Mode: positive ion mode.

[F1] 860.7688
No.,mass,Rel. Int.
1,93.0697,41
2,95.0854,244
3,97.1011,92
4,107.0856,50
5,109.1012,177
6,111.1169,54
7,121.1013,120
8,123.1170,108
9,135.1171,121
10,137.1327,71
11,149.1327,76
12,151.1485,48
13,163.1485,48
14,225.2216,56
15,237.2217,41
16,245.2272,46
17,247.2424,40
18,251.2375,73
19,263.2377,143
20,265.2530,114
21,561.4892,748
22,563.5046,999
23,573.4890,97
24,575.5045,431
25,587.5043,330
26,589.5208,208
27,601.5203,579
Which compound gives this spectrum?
Level 3: TG 51:3 | C54H98O6 | [M+NH4]+. Observed at 27.4 min.
Peak assignments: 93.0697 C7H9+; 95.0854 C7H11+; 97.1011 C7H13+; 107.0856 C8H11+; 109.1012 C8H13+; 111.1169 C8H15+; 121.1013 C9H13+; 123.1170 C9H15+; 135.1171 C10H15+; 137.1327 C10H17+; 149.1327 C11H17+; 151.1485 C11H19+; 163.1485 C12H19+; 225.2216 C15H29O+; 237.2217 C16H29O+; 245.2272 C18H29+; 247.2424 C18H31+; 251.2375 C17H31O+; 263.2377 C18H31O+; 265.2530 C18H33O+; 561.4892 C36H65O4+; 563.5046 C36H67O4+; 573.4890 C37H65O4+; 575.5045 C37H67O4+; 587.5043 C38H67O4+; 589.5208 C38H69O4+; 601.5203 C39H69O4+

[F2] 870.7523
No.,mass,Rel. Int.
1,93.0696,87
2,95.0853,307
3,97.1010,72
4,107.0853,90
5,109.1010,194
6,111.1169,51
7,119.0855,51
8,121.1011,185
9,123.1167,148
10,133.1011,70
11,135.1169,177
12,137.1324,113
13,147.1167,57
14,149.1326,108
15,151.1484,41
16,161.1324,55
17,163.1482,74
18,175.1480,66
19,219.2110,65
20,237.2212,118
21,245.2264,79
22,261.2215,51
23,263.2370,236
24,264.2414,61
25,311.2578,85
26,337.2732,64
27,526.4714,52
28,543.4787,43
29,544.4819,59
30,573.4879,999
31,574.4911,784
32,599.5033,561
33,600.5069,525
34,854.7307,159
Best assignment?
triacylglycerol; TG 52:5; C55H96O6; [M+NH4]+. Observed at 26.7 min.
Peak assignments: 93.0696 C7H9+; 95.0853 C7H11+; 97.1010 C7H13+; 107.0853 C8H11+; 109.1010 C8H13+; 111.1169 C8H15+; 119.0855 C9H11+; 121.1011 C9H13+; 123.1167 C9H15+; 133.1011 C10H13+; 135.1169 C10H15+; 137.1324 C10H17+; 147.1167 C11H15+; 149.1326 C11H17+; 151.1484 C11H19+; 161.1324 C12H17+; 163.1482 C12H19+; 175.1480 C13H19+; 219.2110 C16H27+; 237.2212 C16H29O+; 245.2264 C18H29+; 261.2215 C18H29O+; 263.2370 C18H31O+; 311.2578 C19H35O3+; 337.2732 C21H37O3+; 543.4787 C36H63O3+; 573.4879 C37H65O4+; 599.5033 C39H67O4+

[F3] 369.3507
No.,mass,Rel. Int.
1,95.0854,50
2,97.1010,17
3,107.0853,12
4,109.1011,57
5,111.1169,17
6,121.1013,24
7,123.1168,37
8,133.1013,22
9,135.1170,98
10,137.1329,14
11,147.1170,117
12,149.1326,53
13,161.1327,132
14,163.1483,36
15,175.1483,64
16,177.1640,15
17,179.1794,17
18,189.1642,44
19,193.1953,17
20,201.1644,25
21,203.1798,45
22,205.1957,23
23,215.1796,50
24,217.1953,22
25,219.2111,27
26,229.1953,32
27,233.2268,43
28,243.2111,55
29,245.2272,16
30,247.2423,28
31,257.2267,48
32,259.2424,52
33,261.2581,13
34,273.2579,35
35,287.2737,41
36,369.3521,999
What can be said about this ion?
Composition C27H45+; not identified further. Class: Steroids and steroid derivatives. Observed at 25.7 min.
Peak assignments: 95.0854 C7H11+; 97.1010 C7H13+; 107.0853 C8H11+; 109.1011 C8H13+; 111.1169 C8H15+; 121.1013 C9H13+; 123.1168 C9H15+; 133.1013 C10H13+; 135.1170 C10H15+; 137.1329 C10H17+; 147.1170 C11H15+; 149.1326 C11H17+; 161.1327 C12H17+; 163.1483 C12H19+; 175.1483 C13H19+; 177.1640 C13H21+; 179.1794 C13H23+; 189.1642 C14H21+; 193.1953 C14H25+; 201.1644 C15H21+; 203.1798 C15H23+; 205.1957 C15H25+; 215.1796 C16H23+; 217.1953 C16H25+; 219.2111 C16H27+; 229.1953 C17H25+; 233.2268 C17H29+; 243.2111 C18H27+; 245.2272 C18H29+; 247.2423 C18H31+; 257.2267 C19H29+; 259.2424 C19H31+; 261.2581 C19H33+; 273.2579 C20H33+; 287.2737 C21H35+; 369.3521 C27H45+ precursor

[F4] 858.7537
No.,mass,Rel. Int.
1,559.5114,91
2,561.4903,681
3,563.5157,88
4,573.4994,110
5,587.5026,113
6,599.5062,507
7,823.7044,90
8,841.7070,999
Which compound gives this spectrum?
triacylglycerol; TG 51:4; C54H96O6; [M+NH4]+. Observed at 26.9 min.
Peak assignments: 587.5026 C38H67O4+

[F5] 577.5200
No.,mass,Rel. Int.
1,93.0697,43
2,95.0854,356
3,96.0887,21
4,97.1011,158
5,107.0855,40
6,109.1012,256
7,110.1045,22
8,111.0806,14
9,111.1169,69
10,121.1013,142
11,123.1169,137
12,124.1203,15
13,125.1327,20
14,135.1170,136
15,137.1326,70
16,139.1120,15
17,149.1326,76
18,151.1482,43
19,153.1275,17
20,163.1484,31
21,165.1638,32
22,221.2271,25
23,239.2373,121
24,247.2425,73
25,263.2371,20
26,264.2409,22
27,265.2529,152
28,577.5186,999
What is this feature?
Composition C37H69O4+; not identified further. Class: Glycerolipids. Observed at 27.7 min.
Peak assignments: 93.0697 C7H9+; 95.0854 C7H11+; 97.1011 C7H13+; 107.0855 C8H11+; 109.1012 C8H13+; 111.0806 C7H11O+; 111.1169 C8H15+; 121.1013 C9H13+; 123.1169 C9H15+; 125.1327 C9H17+; 135.1170 C10H15+; 137.1326 C10H17+; 139.1120 C9H15O+; 149.1326 C11H17+; 151.1482 C11H19+; 153.1275 C10H17O+; 163.1484 C12H19+; 165.1638 C12H21+; 221.2271 C16H29+; 239.2373 C16H31O+; 247.2425 C18H31+; 263.2371 C18H31O+; 265.2529 C18H33O+; 577.5186 C37H69O4+ precursor

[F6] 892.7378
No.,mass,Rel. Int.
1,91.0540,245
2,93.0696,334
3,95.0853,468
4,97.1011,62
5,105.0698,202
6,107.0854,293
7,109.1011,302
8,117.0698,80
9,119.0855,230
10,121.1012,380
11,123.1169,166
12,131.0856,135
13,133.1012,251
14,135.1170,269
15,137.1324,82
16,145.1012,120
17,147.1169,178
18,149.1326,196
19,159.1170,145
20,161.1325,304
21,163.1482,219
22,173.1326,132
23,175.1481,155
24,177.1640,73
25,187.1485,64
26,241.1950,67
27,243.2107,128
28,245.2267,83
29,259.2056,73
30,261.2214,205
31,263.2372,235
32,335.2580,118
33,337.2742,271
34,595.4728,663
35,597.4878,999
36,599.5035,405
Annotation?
Level 3: TG 54:8 | C57H94O6 | [M+NH4]+. Observed at 26.0 min.
Peak assignments: 91.0540 C7H7+; 93.0696 C7H9+; 95.0853 C7H11+; 97.1011 C7H13+; 105.0698 C8H9+; 107.0854 C8H11+; 109.1011 C8H13+; 117.0698 C9H9+; 119.0855 C9H11+; 121.1012 C9H13+; 123.1169 C9H15+; 131.0856 C10H11+; 133.1012 C10H13+; 135.1170 C10H15+; 137.1324 C10H17+; 145.1012 C11H13+; 147.1169 C11H15+; 149.1326 C11H17+; 159.1170 C12H15+; 161.1325 C12H17+; 163.1482 C12H19+; 173.1326 C13H17+; 175.1481 C13H19+; 177.1640 C13H21+; 187.1485 C14H19+; 241.1950 C18H25+; 243.2107 C18H27+; 245.2267 C18H29+; 259.2056 C18H27O+; 261.2214 C18H29O+; 263.2372 C18H31O+; 335.2580 C21H35O3+; 337.2742 C21H37O3+; 595.4728 C39H63O4+; 597.4878 C39H65O4+; 599.5035 C39H67O4+

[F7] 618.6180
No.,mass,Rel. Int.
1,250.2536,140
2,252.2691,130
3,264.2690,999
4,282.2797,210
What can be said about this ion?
Fragments are those of a ceramide. Mass fits Cer 18:1;O2/23:0, C41H81NO3, as [M+H-H2O]+. Observed at 24.8 min.
Peak assignments: 250.2536 C17H32N+; 252.2691 C17H34N+; 264.2690 C18H34N+; 282.2797 C18H36NO+

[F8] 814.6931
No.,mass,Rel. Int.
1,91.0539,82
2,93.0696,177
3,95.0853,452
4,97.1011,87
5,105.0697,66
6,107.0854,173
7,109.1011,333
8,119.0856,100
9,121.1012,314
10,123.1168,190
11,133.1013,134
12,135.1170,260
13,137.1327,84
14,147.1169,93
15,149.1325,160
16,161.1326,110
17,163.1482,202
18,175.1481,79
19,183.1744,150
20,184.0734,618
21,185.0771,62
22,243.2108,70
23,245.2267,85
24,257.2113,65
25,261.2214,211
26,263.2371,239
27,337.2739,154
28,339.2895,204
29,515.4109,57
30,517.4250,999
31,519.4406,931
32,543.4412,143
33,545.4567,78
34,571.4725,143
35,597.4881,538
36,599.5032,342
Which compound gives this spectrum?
Level 3: TG 48:5 | C51H88O6 | [M+NH4]+. Observed at 25.6 min.
Peak assignments: 91.0539 C7H7+; 93.0696 C7H9+; 95.0853 C7H11+; 97.1011 C7H13+; 105.0697 C8H9+; 107.0854 C8H11+; 109.1011 C8H13+; 119.0856 C9H11+; 121.1012 C9H13+; 123.1168 C9H15+; 133.1013 C10H13+; 135.1170 C10H15+; 137.1327 C10H17+; 147.1169 C11H15+; 149.1325 C11H17+; 161.1326 C12H17+; 163.1482 C12H19+; 175.1481 C13H19+; 183.1744 C12H23O+; 243.2108 C18H27+; 245.2267 C18H29+; 257.2113 C15H29O3+; 261.2214 C18H29O+; 263.2371 C18H31O+; 337.2739 C21H37O3+; 339.2895 C21H39O3+; 515.4109 C33H55O4+; 517.4250 C33H57O4+; 519.4406 C33H59O4+; 543.4412 C35H59O4+; 545.4567 C35H61O4+; 571.4725 C37H63O4+; 597.4881 C39H65O4+; 599.5032 C39H67O4+

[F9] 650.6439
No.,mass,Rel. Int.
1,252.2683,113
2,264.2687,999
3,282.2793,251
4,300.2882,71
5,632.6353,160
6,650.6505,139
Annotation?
Level 3: Cer 18:1;O2/24:0 | C42H83NO3 | [M+H]+. Observed at 25.2 min.
Peak assignments: 252.2683 C17H34N+; 264.2687 C18H34N+; 282.2793 C18H36NO+; 632.6353 C42H82NO2+; 650.6505 C42H84NO3+ precursor

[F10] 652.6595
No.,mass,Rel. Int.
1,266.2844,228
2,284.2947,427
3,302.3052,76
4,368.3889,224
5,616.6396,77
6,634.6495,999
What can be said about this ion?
[M+H]+ of Cer 42:0;O2, C42H85NO3; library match, given at the level the spectrum supports. Class: ceramide. Observed at 25.5 min.
Peak assignments: 266.2844 C18H36N+; 284.2947 C18H38NO+; 302.3052 C18H40NO2+; 368.3889 C24H50NO+; 616.6396 C42H82NO+; 634.6495 C42H84NO2+

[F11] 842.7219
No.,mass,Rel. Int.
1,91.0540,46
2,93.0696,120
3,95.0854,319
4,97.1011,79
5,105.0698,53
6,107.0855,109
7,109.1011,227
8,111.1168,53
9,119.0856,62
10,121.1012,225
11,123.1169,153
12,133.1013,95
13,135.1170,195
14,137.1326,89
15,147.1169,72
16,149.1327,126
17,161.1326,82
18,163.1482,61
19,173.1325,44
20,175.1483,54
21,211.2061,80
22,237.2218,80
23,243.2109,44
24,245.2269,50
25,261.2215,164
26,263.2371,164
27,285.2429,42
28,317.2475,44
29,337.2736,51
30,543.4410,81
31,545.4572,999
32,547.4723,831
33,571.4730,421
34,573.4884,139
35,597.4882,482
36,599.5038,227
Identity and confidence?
triacylglycerol; TG 50:5; C53H92O6; [M+NH4]+. Only the total of carbons and double bonds is known. Observed at 26.2 min.
Peak assignments: 91.0540 C7H7+; 93.0696 C7H9+; 95.0854 C7H11+; 97.1011 C7H13+; 105.0698 C8H9+; 107.0855 C8H11+; 109.1011 C8H13+; 111.1168 C8H15+; 119.0856 C9H11+; 121.1012 C9H13+; 123.1169 C9H15+; 133.1013 C10H13+; 135.1170 C10H15+; 137.1326 C10H17+; 147.1169 C11H15+; 149.1327 C11H17+; 161.1326 C12H17+; 163.1482 C12H19+; 173.1325 C13H17+; 175.1483 C13H19+; 211.2061 C14H27O+; 237.2218 C16H29O+; 243.2109 C18H27+; 245.2269 C18H29+; 261.2215 C18H29O+; 263.2371 C18H31O+; 285.2429 C17H33O3+; 317.2475 C21H33O2+; 337.2736 C21H37O3+; 543.4410 C35H59O4+; 545.4572 C35H61O4+; 547.4723 C35H63O4+; 571.4730 C37H63O4+; 573.4884 C37H65O4+; 597.4882 C39H65O4+; 599.5038 C39H67O4+

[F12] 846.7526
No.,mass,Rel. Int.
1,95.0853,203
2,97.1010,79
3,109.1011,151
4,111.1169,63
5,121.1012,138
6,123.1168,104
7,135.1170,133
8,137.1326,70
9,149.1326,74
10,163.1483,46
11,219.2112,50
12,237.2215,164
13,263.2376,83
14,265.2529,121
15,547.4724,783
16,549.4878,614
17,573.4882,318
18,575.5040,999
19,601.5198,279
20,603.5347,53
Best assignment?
Lipid: TG 50:3 (C53H96O6, [M+NH4]+). Observed at 27.1 min.
Peak assignments: 95.0853 C7H11+; 97.1010 C7H13+; 109.1011 C8H13+; 111.1169 C8H15+; 121.1012 C9H13+; 123.1168 C9H15+; 135.1170 C10H15+; 137.1326 C10H17+; 149.1326 C11H17+; 163.1483 C12H19+; 219.2112 C16H27+; 237.2215 C16H29O+; 263.2376 C18H31O+; 265.2529 C18H33O+; 547.4724 C35H63O4+; 549.4878 C35H65O4+; 573.4882 C37H65O4+; 575.5040 C37H67O4+; 601.5198 C39H69O4+; 603.5347 C39H71O4+

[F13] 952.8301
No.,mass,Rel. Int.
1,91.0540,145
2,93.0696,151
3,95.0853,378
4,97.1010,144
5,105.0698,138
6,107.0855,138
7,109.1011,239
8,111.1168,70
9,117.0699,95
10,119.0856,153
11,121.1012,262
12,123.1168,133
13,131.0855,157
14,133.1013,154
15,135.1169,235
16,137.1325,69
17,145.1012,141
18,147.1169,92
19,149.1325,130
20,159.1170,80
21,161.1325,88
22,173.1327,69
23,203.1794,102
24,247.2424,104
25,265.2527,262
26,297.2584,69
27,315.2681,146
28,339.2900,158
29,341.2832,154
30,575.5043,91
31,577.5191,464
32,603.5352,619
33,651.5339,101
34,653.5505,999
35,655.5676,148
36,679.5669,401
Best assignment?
[M+NH4]+ of TG 58:6, C61H106O6 (rule-based lipid annotation). Observed at 27.9 min.
Peak assignments: 91.0540 C7H7+; 93.0696 C7H9+; 95.0853 C7H11+; 97.1010 C7H13+; 105.0698 C8H9+; 107.0855 C8H11+; 109.1011 C8H13+; 111.1168 C8H15+; 117.0699 C9H9+; 119.0856 C9H11+; 121.1012 C9H13+; 123.1168 C9H15+; 131.0855 C10H11+; 133.1013 C10H13+; 135.1169 C10H15+; 137.1325 C10H17+; 145.1012 C11H13+; 147.1169 C11H15+; 149.1325 C11H17+; 159.1170 C12H15+; 161.1325 C12H17+; 173.1327 C13H17+; 203.1794 C15H23+; 247.2424 C18H31+; 265.2527 C18H33O+; 297.2584 C22H33+; 315.2681 C22H35O+; 339.2900 C21H39O3+; 341.2832 C24H37O+; 575.5043 C37H67O4+; 577.5191 C37H69O4+; 603.5352 C39H71O4+; 651.5339 C43H71O4+; 653.5505 C43H73O4+; 655.5676 C43H75O4+; 679.5669 C45H75O4+

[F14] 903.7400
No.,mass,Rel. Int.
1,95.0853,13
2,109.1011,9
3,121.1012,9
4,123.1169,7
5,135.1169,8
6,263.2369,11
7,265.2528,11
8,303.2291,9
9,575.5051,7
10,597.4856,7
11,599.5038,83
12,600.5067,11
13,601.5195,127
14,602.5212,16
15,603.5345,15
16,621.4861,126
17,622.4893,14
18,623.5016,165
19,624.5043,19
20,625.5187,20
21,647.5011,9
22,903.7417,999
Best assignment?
C57H100NaO6+; most likely C57H100O6 as [M+Na]+. No structure assigned. Class: Glycerolipids. Observed at 27.3 min.
Peak assignments: 95.0853 C7H11+; 109.1011 C8H13+; 121.1012 C9H13+; 123.1169 C9H15+; 135.1169 C10H15+; 263.2369 C18H31O+; 265.2528 C18H33O+; 303.2291 C18H32NaO2+; 575.5051 C37H67O4+; 599.5038 C39H67O4+; 601.5195 C39H69O4+; 647.5011 C41H68NaO4+; 903.7417 C57H100NaO6+ precursor

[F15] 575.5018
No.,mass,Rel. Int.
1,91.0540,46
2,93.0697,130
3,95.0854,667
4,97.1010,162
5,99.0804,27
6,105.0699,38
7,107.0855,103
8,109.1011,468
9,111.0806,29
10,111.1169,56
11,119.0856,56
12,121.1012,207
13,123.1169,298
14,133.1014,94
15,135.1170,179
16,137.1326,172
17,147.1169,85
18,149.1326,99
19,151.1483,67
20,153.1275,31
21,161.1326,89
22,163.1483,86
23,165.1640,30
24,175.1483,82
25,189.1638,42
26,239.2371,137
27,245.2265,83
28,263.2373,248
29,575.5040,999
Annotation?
Composition C37H67O4+; not identified further. Class: Glycerolipids. Observed at 27.2 min.
Peak assignments: 91.0540 C7H7+; 93.0697 C7H9+; 95.0854 C7H11+; 97.1010 C7H13+; 99.0804 C6H11O+; 105.0699 C8H9+; 107.0855 C8H11+; 109.1011 C8H13+; 111.0806 C7H11O+; 111.1169 C8H15+; 119.0856 C9H11+; 121.1012 C9H13+; 123.1169 C9H15+; 133.1014 C10H13+; 135.1170 C10H15+; 137.1326 C10H17+; 147.1169 C11H15+; 149.1326 C11H17+; 151.1483 C11H19+; 153.1275 C10H17O+; 161.1326 C12H17+; 163.1483 C12H19+; 165.1640 C12H21+; 175.1483 C13H19+; 189.1638 C14H21+; 239.2371 C16H31O+; 245.2265 C18H29+; 263.2373 C18H31O+; 575.5040 C37H67O4+ precursor

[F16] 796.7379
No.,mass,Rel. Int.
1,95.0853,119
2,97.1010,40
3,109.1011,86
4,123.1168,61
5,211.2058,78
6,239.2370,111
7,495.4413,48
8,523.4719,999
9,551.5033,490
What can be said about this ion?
[M+NH4]+ of TG 46:0, C49H94O6 (rule-based lipid annotation). Observed at 27.6 min.
Peak assignments: 95.0853 C7H11+; 97.1010 C7H13+; 109.1011 C8H13+; 123.1168 C9H15+; 211.2058 C14H27O+; 239.2370 C16H31O+; 495.4413 C31H59O4+; 523.4719 C33H63O4+; 551.5033 C35H67O4+

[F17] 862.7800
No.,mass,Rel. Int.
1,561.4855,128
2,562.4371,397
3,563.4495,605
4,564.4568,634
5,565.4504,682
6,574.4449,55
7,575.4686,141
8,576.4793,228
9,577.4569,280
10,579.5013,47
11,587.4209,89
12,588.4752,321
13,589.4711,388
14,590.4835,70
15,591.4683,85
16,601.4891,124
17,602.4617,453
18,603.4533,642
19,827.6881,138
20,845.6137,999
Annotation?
No confident match or formula. Observed at 27.4 min.

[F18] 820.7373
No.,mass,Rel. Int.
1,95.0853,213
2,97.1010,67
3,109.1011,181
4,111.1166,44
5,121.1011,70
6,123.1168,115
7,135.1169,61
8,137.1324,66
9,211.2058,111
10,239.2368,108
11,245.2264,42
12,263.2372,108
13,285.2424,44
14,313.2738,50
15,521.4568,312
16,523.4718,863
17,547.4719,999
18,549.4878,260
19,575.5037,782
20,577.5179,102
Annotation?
[M+NH4]+ of TG 48:2, C51H94O6 (rule-based lipid annotation). Only the total of carbons and double bonds is known. Observed at 27.2 min.
Peak assignments: 95.0853 C7H11+; 97.1010 C7H13+; 109.1011 C8H13+; 111.1166 C8H15+; 121.1011 C9H13+; 123.1168 C9H15+; 135.1169 C10H15+; 137.1324 C10H17+; 211.2058 C14H27O+; 239.2368 C16H31O+; 245.2264 C18H29+; 263.2372 C18H31O+; 285.2424 C17H33O3+; 313.2738 C19H37O3+; 521.4568 C33H61O4+; 523.4718 C33H63O4+; 547.4719 C35H63O4+; 549.4878 C35H65O4+; 575.5037 C37H67O4+; 577.5179 C37H69O4+

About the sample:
Organism or sample type: Homo sapiens
Instrument: LTQ Velos ETD
Method: LC-MS/MS lipidomics positive mode
Clinical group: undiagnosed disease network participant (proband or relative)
Material: blood plasma
Data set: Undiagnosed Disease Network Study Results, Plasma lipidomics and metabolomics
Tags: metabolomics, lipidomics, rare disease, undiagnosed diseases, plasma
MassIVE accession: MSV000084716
